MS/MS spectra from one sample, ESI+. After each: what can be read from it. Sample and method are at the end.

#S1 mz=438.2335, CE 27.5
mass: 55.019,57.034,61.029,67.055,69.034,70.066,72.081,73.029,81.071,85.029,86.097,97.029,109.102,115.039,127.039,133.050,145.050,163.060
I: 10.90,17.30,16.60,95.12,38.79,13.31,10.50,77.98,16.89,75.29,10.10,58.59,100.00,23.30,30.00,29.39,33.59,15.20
assignment: C3H3O+,C3H5O+,C2H5O2+,C5H7+,C4H5O+,-,-,C3H5O2+,C6H9+,C4H5O2+,-,C5H5O2+,C8H13+,C5H7O3+,C6H7O3+,C5H9O4+,C6H9O4+,C6H11O5+
Assignment: C19H36NO10+; most likely C19H32O10 as [M+NH4]+. No structure assigned. Class: Fatty Acyls. Confidence 0.97.
Possible structures for C19H32O10 [M+NH4]+ (probability): C=CC(CCC=CC)OC1OC(COC2OCC(O)C(O)C2O)C(O)C(O)C1O (in silico), p=0.13 | other, p=0.87

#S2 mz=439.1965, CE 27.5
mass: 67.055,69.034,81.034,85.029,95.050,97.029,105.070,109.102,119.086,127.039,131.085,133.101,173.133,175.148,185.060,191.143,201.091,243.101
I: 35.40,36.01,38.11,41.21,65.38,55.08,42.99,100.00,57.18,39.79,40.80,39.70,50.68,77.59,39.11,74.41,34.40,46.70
assignment: C5H7+,C4H5O+,C5H5O+,C4H5O2+,C6H7O+,C5H5O2+,C8H9+,C8H13+,C9H11+,C6H7O3+,C10H11+,C10H13+,C13H17+,C13H19+,C12H9O2+,C13H19O+,C13H13O2+,C15H15O3+
Assignment: Best ion formula, uncertain: C22H31O9+. Confidence 0.76.

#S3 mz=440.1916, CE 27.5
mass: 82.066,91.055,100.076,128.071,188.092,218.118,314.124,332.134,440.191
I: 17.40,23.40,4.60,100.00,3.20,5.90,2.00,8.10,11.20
assignment: C5H8N+,C7H7+,C5H10NO+,C6H10NO2+,-,C13H16NO2+,-,C14H22NO8+,precursor
Assignment: Composition C21H30NO9+; not identified further. Confidence 0.99.

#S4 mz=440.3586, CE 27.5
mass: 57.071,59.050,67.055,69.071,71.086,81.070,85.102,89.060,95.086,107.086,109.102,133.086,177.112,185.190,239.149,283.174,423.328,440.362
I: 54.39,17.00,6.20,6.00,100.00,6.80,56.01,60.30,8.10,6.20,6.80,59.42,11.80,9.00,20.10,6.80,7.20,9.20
assignment: C4H9+,C3H7O+,C5H7+,C5H9+,C5H11+,C6H9+,C6H13+,C4H9O2+,C7H11+,C8H11+,C8H13+,C6H13O3+,C8H17O4+,C12H25O+,C10H23O6+,-,-,precursor
Assignment: C22H50NO7+; most likely C22H46O7 as [M+NH4]+. No structure assigned. Confidence 0.94.
Possible structures for C22H46O7 [M+NH4]+ (probability): CCCCCCCCCCOCCOCCOCCOCCOCCOCCO, p=0.43 | CC(C)CCCCCCCOCCOCCOCCOCCOCCOCCO, p=0.04 | other, p=0.53

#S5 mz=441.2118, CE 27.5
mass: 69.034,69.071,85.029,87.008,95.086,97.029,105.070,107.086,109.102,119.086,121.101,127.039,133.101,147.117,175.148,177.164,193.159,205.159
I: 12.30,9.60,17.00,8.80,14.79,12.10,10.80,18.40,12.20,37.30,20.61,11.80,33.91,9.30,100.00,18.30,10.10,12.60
assignment: C4H5O+,C5H9+,C4H5O2+,C3H3O3+,C7H11+,C5H5O2+,C8H9+,C8H11+,C8H13+,C9H11+,C9H13+,C6H7O3+,C10H13+,C11H15+,C13H19+,C13H21+,C13H21O+,C14H21O+
Assignment: Composition C22H33O9+; not identified further. Confidence 0.97.

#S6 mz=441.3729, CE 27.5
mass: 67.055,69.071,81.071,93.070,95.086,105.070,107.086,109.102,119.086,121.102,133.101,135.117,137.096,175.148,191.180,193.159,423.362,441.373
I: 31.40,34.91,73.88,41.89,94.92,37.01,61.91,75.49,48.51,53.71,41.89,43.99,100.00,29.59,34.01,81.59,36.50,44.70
assignment: C5H7+,C5H9+,C6H9+,C7H9+,C7H11+,C8H9+,C8H11+,C8H13+,C9H11+,C9H13+,C10H13+,C10H15+,C9H13O+,C13H19+,C14H23+,C13H21O+,C30H47O+,precursor
Assignment: Precursor ion composition C30H49O2+; no structure assigned.

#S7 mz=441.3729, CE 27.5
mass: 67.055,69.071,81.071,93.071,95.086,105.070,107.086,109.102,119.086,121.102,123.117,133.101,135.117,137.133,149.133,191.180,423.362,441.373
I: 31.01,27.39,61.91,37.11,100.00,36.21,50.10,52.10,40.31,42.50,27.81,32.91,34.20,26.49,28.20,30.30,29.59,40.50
assignment: C5H7+,C5H9+,C6H9+,C7H9+,C7H11+,C8H9+,C8H11+,C8H13+,C9H11+,C9H13+,C9H15+,C10H13+,C10H15+,C10H17+,C11H17+,C14H23+,C30H47O+,precursor
Assignment: C30H49O2+; most likely C30H48O2 as [M+H]+. No structure assigned. Confidence 0.79.
Possible structures for C30H48O2 [M+H]+ (probability): Soyaspongenol C, CC1(C)C=CC2(C)CCC3(C)C(=CCC4C5(C)CCC(O)C(C)(CO)C5CCC43C)C2C1, p=0.08 | betulone, C=C(C)C1CCC2(CO)CCC3(C)C(CCC4C5(C)CCC(=O)C(C)(C)C5CCC43C)C12, p=0.08 | allobetulone, CC1(C)CCC23CCC4(C)C(CCC5C6(C)CCC(=O)C(C)(C)C6CCC54C)C2C1OC3, p=0.06 | other, p=0.78

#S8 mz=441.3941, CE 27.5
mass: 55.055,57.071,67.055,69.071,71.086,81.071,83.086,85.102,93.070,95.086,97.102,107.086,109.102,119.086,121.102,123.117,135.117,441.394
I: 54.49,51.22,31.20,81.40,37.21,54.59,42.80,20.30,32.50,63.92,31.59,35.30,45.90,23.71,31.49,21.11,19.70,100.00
assignment: C4H7+,C4H9+,C5H7+,C5H9+,C5H11+,C6H9+,C6H11+,C6H13+,C7H9+,C7H11+,C7H13+,C8H11+,C8H13+,C9H11+,C9H13+,C9H15+,C10H15+,precursor
Assignment: C27H53O4+; most likely C27H52O4 as [M+H]+. No structure assigned. Confidence 0.97.

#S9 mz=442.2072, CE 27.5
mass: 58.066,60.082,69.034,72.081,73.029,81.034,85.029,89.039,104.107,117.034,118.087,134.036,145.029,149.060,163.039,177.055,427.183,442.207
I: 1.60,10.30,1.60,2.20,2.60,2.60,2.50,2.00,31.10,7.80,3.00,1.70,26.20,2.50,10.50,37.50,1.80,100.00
assignment: C3H8N+,C3H10N+,C4H5O+,C4H10N+,C3H5O2+,C5H5O+,C4H5O2+,C7H5+,C5H14NO+,C8H5O+,C5H12NO2+,-,C9H5O2+,C9H9O2+,C9H7O3+,C10H9O3+,-,precursor
Assignment: C21H32NO9+; most likely C21H32NO9 as [M]+. No structure assigned. Class: Cinnamic acids and derivatives. Confidence 0.99.
Possible structures for C21H32NO9 [M]+ (probability): COc1cc(C=CC(=O)OCC2OC(OCC[N+](C)(C)C)C(O)C(O)C2O)ccc1O (in silico), p=0.11 | other, p=0.89

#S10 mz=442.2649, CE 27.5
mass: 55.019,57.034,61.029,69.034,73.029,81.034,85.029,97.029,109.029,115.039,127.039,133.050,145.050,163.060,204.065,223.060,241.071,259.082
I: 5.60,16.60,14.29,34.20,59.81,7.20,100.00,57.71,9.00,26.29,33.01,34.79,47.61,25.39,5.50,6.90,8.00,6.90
assignment: C3H3O+,C3H5O+,C2H5O2+,C4H5O+,C3H5O2+,C5H5O+,C4H5O2+,C5H5O2+,C6H5O2+,C5H7O3+,C6H7O3+,C5H9O4+,C6H9O4+,C6H11O5+,-,C11H11O5+,C11H13O6+,-
Assignment: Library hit: 2-octoxy-6-[[(2S,3R,4S,5R)-3,4,5-trihydroxyoxan-2-yl]oxymethyl]oxane-3,4,5-triol; C19H36O10; [M+NH4]+; CCCCCCCCOC1OC(COC2OCC(O)C(O)C2O)C(O)C(O)C1O. Regioisomers cannot be ruled out by MS2.

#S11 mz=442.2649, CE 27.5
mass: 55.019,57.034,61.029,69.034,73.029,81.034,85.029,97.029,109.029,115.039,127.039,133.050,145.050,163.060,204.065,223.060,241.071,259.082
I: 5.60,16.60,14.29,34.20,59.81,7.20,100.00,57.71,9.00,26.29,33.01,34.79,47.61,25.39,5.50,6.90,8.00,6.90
assignment: C3H3O+,C3H5O+,C2H5O2+,C4H5O+,C3H5O2+,C5H5O+,C4H5O2+,C5H5O2+,C6H5O2+,C5H7O3+,C6H7O3+,C5H9O4+,C6H9O4+,C6H11O5+,-,C11H11O5+,C11H13O6+,-
Assignment: C19H36O10, seen as [M+NH4]+. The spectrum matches 2-octoxy-6-[[(2S,3R,4S,5R)-3,4,5-trihydroxyoxan-2-yl]oxymethyl]oxane-3,4,5-triol, CCCCCCCCOC1OC(COC2OCC(O)C(O)C2O)C(O)C(O)C1O (MSI level 2). A positional isomer or stereoisomer could give the same spectrum.

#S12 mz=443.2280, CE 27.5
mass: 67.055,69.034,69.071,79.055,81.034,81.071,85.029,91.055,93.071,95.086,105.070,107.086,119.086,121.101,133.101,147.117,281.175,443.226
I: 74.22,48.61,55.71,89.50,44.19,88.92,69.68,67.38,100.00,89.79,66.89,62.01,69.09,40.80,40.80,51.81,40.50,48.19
assignment: C5H7+,C4H5O+,C5H9+,C6H7+,C5H5O+,C6H9+,C4H5O2+,C7H7+,C7H9+,C7H11+,C8H9+,C8H11+,C9H11+,C9H13+,C10H13+,C11H15+,C16H25O4+,precursor
Assignment: C22H35O9+; most likely C22H34O9 as [M+H]+. No structure assigned. Confidence 0.94.

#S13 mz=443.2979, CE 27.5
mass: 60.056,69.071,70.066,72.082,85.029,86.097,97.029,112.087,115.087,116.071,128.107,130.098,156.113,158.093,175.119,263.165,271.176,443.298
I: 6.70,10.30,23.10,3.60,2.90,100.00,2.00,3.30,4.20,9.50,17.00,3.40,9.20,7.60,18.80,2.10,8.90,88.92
assignment: -,C5H9+,C4H8N+,-,-,C5H12N+,-,-,C5H11N2O+,C5H10NO2+,C7H14NO+,-,C7H14N3O+,C6H12N3O2+,C6H15N4O2+,-,C12H23N4O3+,precursor
Assignment: C20H39N6O5+; most likely C20H38N6O5 as [M+H]+. No structure assigned. Confidence 0.98.
Possible structures for C20H38N6O5 [M+H]+ (probability): Leupeptin acid, CC(=O)NC(CC(C)C)C(=O)NC(CC(C)C)C(=O)NC(CCCN=C(N)N)C(=O)O, p=0.30 | other, p=0.70

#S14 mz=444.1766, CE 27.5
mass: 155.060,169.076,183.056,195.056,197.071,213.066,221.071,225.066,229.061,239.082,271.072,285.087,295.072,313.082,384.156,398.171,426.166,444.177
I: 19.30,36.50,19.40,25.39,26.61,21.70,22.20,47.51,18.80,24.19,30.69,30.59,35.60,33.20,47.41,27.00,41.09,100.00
assignment: C10H7N2+,C11H9N2+,C11H7N2O+,C12H7N2O+,C12H9N2O+,C12H9N2O2+,C14H9N2O+,C13H9N2O2+,C12H9N2O3+,C14H11N2O2+,C14H11N2O4+,C15H13N2O4+,C16H11N2O4+,C16H13N2O5+,C20H22N3O5+,C21H24N3O5+,C22H24N3O6+,precursor
Assignment: C22H26N3O7+; most likely C22H25N3O7 as [M+H]+. No structure assigned. Confidence 0.99.

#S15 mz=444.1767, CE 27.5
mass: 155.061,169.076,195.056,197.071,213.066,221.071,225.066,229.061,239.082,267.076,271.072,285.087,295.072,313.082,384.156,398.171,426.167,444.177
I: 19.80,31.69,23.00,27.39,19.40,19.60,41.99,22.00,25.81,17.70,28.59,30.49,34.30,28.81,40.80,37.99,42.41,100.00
assignment: C10H7N2+,C11H9N2+,C12H7N2O+,C12H9N2O+,C12H9N2O2+,C14H9N2O+,C13H9N2O2+,C12H9N2O3+,C14H11N2O2+,C15H11N2O3+,C14H11N2O4+,C15H13N2O4+,C16H11N2O4+,C16H13N2O5+,C20H22N3O5+,C21H24N3O5+,C22H24N3O6+,precursor
Assignment: C22H26N3O7+; most likely C22H25N3O7 as [M+H]+. No structure assigned. Confidence 0.99.

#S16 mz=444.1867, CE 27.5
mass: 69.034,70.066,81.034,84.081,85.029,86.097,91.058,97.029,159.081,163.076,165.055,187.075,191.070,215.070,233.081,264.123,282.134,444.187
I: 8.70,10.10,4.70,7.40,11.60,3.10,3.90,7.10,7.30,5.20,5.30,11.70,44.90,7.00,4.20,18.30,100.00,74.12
assignment: C4H5O+,C4H8N+,C5H5O+,C5H10N+,C4H5O2+,-,-,C5H5O2+,C11H11O+,C10H11O2+,C9H9O3+,C12H11O2+,C11H11O3+,C13H11O3+,C13H13O4+,-,C14H20NO5+,precursor
Assignment: C20H30NO10+; most likely C20H29NO10 as [M+H]+. No structure assigned. Class: Organooxygen compounds. Confidence 0.95.

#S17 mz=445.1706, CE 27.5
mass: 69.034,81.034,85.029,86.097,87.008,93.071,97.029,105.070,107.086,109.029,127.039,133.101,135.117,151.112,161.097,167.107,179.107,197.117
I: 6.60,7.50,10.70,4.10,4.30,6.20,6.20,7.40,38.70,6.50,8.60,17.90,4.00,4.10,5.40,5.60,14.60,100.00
assignment: C4H5O+,C5H5O+,C4H5O2+,-,C3H3O3+,C7H9+,C5H5O2+,C8H9+,C8H11+,C6H5O2+,C6H7O3+,C10H13+,C10H15+,C10H15O+,C11H13O+,C10H15O2+,C11H15O2+,C11H17O3+
Assignment: C20H29O11+; most likely C20H28O11 as [M+H]+. No structure assigned. Confidence 0.98.
Possible structures for C20H28O11 [M+H]+ (probability): CC1(C)CC(OC2OC(COC(=O)CC(=O)O)C(O)C(O)C2O)CC2(C)OC(=O)C=C12 (in silico), p=0.11 | other, p=0.89

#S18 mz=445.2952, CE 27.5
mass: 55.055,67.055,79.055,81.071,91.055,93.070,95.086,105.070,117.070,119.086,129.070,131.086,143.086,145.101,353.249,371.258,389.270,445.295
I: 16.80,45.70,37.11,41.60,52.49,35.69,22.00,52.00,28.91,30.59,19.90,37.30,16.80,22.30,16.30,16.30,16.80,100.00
assignment: C4H7+,C5H7+,C6H7+,C6H9+,C7H7+,C7H9+,C7H11+,C8H9+,C9H9+,C9H11+,C10H9+,C10H11+,C11H11+,C11H13+,C24H33O2+,C24H35O3+,C24H37O4+,precursor
Assignment: Composition C27H41O5+; not identified further. Confidence 0.99.

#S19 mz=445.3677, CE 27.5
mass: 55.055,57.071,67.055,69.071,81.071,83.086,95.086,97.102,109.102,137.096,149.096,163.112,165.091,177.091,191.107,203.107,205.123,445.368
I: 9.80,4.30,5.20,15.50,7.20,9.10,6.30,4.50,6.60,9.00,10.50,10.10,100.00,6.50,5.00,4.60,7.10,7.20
assignment: C4H7+,C4H9+,C5H7+,C5H9+,C6H9+,C6H11+,C7H11+,C7H13+,C8H13+,C9H13O+,C10H13O+,-,C10H13O2+,-,-,-,-,precursor
Assignment: Level 3: related to the [M+H]+ ion of alpha-TOCHOPHERYL ACETATE, CC(=O)Oc1c(C)c(C)c2c(c1C)CCC(C)(CCCC(C)CCCC(C)CCCC(C)C)O2, with -C2H4 (-28.0313 Da). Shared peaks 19, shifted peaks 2. Formula C29H48O3, [M+H]+. Treat the relationship as a lead only.

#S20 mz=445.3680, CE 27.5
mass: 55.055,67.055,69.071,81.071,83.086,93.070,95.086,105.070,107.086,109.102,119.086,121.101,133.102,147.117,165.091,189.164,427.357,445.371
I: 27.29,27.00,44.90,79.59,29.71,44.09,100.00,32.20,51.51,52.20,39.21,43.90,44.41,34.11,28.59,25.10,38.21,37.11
assignment: C4H7+,C5H7+,C5H9+,C6H9+,C6H11+,C7H9+,C7H11+,C8H9+,C8H11+,C8H13+,C9H11+,C9H13+,C10H13+,C11H15+,C10H13O2+,C14H21+,C29H47O2+,precursor
Assignment: Composition C29H49O3+; not identified further. Confidence 1.00.

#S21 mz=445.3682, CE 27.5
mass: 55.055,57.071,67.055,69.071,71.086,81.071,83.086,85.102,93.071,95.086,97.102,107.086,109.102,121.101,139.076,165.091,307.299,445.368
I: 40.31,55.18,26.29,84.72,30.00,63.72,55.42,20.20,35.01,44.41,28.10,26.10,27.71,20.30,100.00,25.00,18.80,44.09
assignment: C4H7+,C4H9+,C5H7+,C5H9+,C5H11+,C6H9+,C6H11+,C6H13+,C7H9+,C7H11+,C7H13+,C8H11+,C8H13+,C9H13+,C8H11O2+,C10H13O2+,-,precursor
Assignment: Composition C29H49O3+; not identified further. Confidence 0.98.
Possible structures for C29H48O3 [M+H]+ (probability): Cc1c(C)c2c(c(C=O)c1O)CCC(C)(CCCC(C)CCCC(C)CCCC(C)C)O2, p=0.08 | CC(=CCC1=C(C)C(=O)C2(C)OC2(C)C1=O)CCCC(C)CCCC(C)CCCC(C)C, p=0.04 | other, p=0.88

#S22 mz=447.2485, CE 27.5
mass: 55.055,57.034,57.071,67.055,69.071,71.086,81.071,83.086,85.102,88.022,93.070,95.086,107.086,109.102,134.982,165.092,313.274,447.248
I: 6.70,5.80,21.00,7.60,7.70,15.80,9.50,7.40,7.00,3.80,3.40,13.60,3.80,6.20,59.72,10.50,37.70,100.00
assignment: C4H7+,C3H5O+,C4H9+,C5H7+,C5H9+,C5H11+,C6H9+,C6H11+,C6H13+,-,C7H9+,C7H11+,C8H11+,C8H13+,CH5NaO4P+,C10H13O2+,C19H37O3+,precursor
Assignment: C20H41NaO7P+; most likely C20H41O7P as [M+Na]+. No structure assigned. Confidence 0.92.
Possible structures for C20H41O7P [M+Na]+ (probability): CCCCCCCCCCCCCCCC(=O)OCC(O)COP(=O)(O)OC, p=0.51 | CCCCCCCCCCCCCCCC(=O)OC(CO)COP(=O)(O)OC (in silico), p=0.05 | other, p=0.44

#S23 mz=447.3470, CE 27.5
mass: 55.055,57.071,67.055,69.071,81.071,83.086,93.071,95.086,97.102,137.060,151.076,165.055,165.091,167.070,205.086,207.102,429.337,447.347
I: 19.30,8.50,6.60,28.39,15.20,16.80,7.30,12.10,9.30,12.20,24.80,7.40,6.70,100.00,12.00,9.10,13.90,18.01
assignment: C4H7+,C4H9+,C5H7+,C5H9+,C6H9+,C6H11+,C7H9+,C7H11+,C7H13+,C8H9O2+,C9H11O2+,C9H9O3+,C10H13O2+,C9H11O3+,C12H13O3+,C12H15O3+,C28H45O3+,precursor
Assignment: Composition C28H47O4+; not identified further. Confidence 0.91.

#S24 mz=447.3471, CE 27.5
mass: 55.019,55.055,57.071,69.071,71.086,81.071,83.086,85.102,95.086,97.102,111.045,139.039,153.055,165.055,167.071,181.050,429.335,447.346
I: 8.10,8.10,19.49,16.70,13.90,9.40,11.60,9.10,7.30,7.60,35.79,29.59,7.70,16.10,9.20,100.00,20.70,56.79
assignment: C3H3O+,C4H7+,C4H9+,C5H9+,C5H11+,C6H9+,C6H11+,C6H13+,C7H11+,C7H13+,C6H7O2+,C7H7O3+,C8H9O3+,C9H9O3+,C9H11O3+,C9H9O4+,-,precursor
Assignment: Composition C28H47O4+; not identified further. Confidence 0.99.

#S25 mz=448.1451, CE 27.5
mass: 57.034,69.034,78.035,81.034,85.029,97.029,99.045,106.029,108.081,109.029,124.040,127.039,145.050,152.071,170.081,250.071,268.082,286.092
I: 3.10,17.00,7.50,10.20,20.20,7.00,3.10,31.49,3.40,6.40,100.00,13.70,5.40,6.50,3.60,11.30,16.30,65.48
assignment: -,C4H5O+,C5H4N+,C5H5O+,C4H5O2+,C5H5O2+,-,C6H4NO+,-,C6H5O2+,C6H6NO2+,C6H7O3+,C6H9O4+,C8H10NO2+,-,C12H12NO5+,C12H14NO6+,C12H16NO7+
Assignment: C18H26NO12+; most likely C18H25NO12 as [M+H]+. No structure assigned. Confidence 0.98.

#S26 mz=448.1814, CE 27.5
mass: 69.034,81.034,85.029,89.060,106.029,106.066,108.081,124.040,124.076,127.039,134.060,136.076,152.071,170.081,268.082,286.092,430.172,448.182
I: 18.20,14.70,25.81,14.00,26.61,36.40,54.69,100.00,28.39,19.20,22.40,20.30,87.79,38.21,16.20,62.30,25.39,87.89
assignment: C4H5O+,C5H5O+,C4H5O2+,C4H9O2+,C6H4NO+,C7H8N+,C7H10N+,C6H6NO2+,C7H10NO+,C6H7O3+,C8H8NO+,C8H10NO+,C8H10NO2+,C8H12NO3+,C12H14NO6+,C12H16NO7+,C19H28NO10+,precursor
Assignment: Composition C19H30NO11+; not identified further. Confidence 0.99.

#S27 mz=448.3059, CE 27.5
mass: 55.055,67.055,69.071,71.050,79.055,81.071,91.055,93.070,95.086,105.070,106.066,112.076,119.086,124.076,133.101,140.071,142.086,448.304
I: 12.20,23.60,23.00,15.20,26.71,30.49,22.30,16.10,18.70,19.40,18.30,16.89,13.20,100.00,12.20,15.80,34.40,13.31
assignment: C4H7+,C5H7+,C5H9+,C4H7O+,C6H7+,C6H9+,C7H7+,C7H9+,C7H11+,C8H9+,C7H8N+,C6H10NO+,C9H11+,C7H10NO+,C10H13+,C7H10NO2+,C7H12NO2+,precursor
Assignment: Composition C26H42NO5+; not identified further. Confidence 0.98.
Possible structures for C26H41NO5 [M+H]+ (probability): CCCCCCCCCC1OC1CC=CC=CC(O)CC(=O)NC1=CC(C)(CC)OC1=O, p=0.33 | other, p=0.67

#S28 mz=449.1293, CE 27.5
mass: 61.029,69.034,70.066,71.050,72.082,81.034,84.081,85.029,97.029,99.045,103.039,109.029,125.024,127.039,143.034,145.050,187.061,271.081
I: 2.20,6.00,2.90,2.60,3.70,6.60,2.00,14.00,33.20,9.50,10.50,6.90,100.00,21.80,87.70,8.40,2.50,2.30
assignment: -,C4H5O+,-,-,-,C5H5O+,-,C4H5O2+,C5H5O2+,C5H7O2+,C4H7O3+,C6H5O2+,C6H5O3+,C6H7O3+,C6H7O4+,C6H9O4+,-,-
Assignment: C18H25O13+; most likely C18H24O13 as [M+H]+. No structure assigned. Confidence 0.99.
Possible structures for C18H24O13 [M+H]+ (probability): CC(O)(CC(=O)O)CC(=O)OCC1OC(Oc2c(CO)occc2=O)C(O)C(O)C1O (in silico), p=0.16 | other, p=0.84

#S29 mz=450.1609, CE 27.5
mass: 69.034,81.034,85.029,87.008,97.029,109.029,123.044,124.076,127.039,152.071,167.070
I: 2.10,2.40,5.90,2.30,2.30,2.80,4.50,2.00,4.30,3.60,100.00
assignment: -,-,C4H5O2+,-,-,-,C7H7O2+,-,C6H7O3+,-,C9H11O3+
Assignment: C18H28NO12+; most likely C18H24O12 as [M+NH4]+. No structure assigned. Confidence 0.98.

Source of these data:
Species named by the depositors: Pterocarpus macrocarpus
MS platform: Q Exactive
Data set: Reference metabolome of Pterocarpus macrocarpus, several tissues, redundant spectra removed
